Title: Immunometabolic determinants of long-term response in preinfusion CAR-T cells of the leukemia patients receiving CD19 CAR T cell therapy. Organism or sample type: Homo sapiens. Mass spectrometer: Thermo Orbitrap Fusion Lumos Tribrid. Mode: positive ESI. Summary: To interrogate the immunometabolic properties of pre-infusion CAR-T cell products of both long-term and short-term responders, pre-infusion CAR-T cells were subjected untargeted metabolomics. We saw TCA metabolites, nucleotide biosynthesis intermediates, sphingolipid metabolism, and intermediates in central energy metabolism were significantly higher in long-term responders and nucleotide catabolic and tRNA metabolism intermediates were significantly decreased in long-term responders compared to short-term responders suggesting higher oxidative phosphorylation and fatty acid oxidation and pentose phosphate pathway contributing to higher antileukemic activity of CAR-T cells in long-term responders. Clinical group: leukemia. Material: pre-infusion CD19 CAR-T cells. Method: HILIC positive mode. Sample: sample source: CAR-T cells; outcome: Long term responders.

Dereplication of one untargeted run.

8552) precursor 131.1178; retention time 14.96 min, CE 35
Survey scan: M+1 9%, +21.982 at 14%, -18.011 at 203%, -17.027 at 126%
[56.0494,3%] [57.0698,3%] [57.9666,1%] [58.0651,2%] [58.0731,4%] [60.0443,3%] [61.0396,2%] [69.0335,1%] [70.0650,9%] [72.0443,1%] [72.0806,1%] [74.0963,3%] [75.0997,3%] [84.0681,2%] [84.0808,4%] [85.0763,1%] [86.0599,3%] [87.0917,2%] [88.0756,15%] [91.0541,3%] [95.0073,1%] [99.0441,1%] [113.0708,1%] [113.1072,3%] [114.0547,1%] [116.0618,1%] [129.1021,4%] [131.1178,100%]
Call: The ion is C6H15N2O+. Class: Diazinanes. May be an in-source fragment.
Peak assignments: 56.0494 C3H6N+ loss of C3H9NO; 57.0698 C4H9+ loss of C2H6N2O; 58.0651 C3H8N+ loss of C3H7NO; 60.0443 C2H6NO+ loss of C4H9N; 69.0335 C4H5O+ loss of C2H10N2; 70.0650 C4H8N+ loss of C2H7NO; 72.0443 C3H6NO+ loss of C3H9N; 72.0806 C4H10N+ loss of C2H5NO; 74.0963 C4H12N+ loss of C2H3NO; 84.0808 C5H10N+ loss of CH5NO; 85.0763 C4H9N2+ loss of C2H6O; 86.0599 C4H8NO+ loss of C2H7N; 87.0917 C4H11N2+ loss of C2H4O; 88.0756 C4H10NO+ loss of C2H5N; 113.1072 C6H13N2+ loss of H2O; 131.1178 C6H15N2O+ precursor

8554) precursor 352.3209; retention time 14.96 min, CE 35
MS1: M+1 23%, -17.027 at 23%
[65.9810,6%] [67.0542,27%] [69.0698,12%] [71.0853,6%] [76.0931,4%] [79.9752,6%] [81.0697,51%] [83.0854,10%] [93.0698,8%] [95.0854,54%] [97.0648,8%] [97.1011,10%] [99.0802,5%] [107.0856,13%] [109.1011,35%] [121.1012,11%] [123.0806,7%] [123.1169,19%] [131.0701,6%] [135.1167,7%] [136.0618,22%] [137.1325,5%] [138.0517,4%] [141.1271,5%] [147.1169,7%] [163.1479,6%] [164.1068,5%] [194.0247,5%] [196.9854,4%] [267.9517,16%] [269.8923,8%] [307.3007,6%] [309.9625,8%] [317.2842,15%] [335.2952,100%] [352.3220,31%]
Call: The ion is C22H42NO2+.
Peak assignments: 67.0542 C5H7+; 69.0698 C5H9+; 71.0853 C5H11+; 81.0697 C6H9+; 83.0854 C6H11+; 93.0698 C7H9+; 95.0854 C7H11+; 97.0648 C6H9O+; 97.1011 C7H13+; 99.0802 C6H11O+; 107.0856 C8H11+; 109.1011 C8H13+; 121.1012 C9H13+; 123.0806 C8H11O+; 123.1169 C9H15+; 135.1167 C10H15+; 137.1325 C10H17+; 141.1271 C9H17O+; 147.1169 C11H15+; 163.1479 C12H19+; 164.1068 C10H14NO+; 317.2842 C22H37O+ loss of H2O + NH3; 335.2952 C22H39O2+ loss of NH3; 352.3220 C22H42NO2+ precursor

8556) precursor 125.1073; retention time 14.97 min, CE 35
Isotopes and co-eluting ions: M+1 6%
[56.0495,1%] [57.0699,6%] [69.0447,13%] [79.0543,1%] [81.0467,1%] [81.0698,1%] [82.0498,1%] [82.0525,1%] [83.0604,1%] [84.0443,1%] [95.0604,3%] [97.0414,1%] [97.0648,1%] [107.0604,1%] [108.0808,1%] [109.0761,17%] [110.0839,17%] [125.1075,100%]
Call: The ion is C7H13N2+.
Peak assignments: 57.0699 C4H9+ loss of C3H4N2; 69.0447 C3H5N2+ loss of C4H8; 81.0698 C6H9+ loss of CH4N2; 83.0604 C4H7N2+ loss of C3H6; 95.0604 C5H7N2+ loss of C2H6; 109.0761 C6H9N2+ loss of CH4; 125.1075 C7H13N2+ precursor

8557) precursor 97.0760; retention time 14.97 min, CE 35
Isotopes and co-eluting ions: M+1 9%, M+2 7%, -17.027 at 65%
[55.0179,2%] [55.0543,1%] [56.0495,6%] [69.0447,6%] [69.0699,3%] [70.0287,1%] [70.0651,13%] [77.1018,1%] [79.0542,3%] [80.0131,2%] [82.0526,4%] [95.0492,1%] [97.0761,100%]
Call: The ion is C5H9N2+.
Peak assignments: 55.0543 C4H7+ loss of CH2N2; 56.0495 C3H6N+ loss of C2H3N; 69.0447 C3H5N2+ loss of C2H4; 70.0651 C4H8N+ loss of HCN; 97.0761 C5H9N2+ precursor

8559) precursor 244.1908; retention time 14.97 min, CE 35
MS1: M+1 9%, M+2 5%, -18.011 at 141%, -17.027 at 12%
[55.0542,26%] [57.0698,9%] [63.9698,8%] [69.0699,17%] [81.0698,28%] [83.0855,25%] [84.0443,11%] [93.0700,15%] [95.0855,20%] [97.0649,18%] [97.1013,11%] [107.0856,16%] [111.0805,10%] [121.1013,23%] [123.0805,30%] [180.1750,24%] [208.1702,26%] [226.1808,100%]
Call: Likely formula C13H25NO3 ([M+H]+, ion C13H26NO3+).
Peak assignments: 55.0542 C4H7+; 57.0698 C4H9+; 69.0699 C5H9+; 81.0698 C6H9+; 83.0855 C6H11+; 84.0443 C4H6NO+; 93.0700 C7H9+; 95.0855 C7H11+; 97.0649 C6H9O+; 97.1013 C7H13+; 107.0856 C8H11+; 111.0805 C7H11O+; 121.1013 C9H13+; 123.0805 C8H11O+; 180.1750 C12H22N+ loss of CH2O2 + H2O; 208.1702 C13H22NO+ loss of 2 H2O; 226.1808 C13H24NO2+ loss of H2O
Possible structures for C13H25NO3 [M+H]+ (probability): CN(C)C(=O)CCCCCCCCCC(=O)O (in silico), p=0.09; N-Undecanoylglycine, CCCCCCCCCCC(=O)NCC(=O)O, p=0.04; 12-formamidododecanoic acid, O=CNCCCCCCCCCCCC(=O)O, p=0.04; 12-(methylamino)-12-oxododecanoic acid, CNC(=O)CCCCCCCCCCC(=O)O, p=0.03; other, p=0.80

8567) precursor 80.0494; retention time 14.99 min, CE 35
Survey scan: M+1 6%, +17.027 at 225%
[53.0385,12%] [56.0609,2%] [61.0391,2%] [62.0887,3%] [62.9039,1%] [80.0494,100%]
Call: The ion is C5H6N+.
Peak assignments: 53.0385 C4H5+ loss of HCN; 80.0494 C5H6N+ precursor
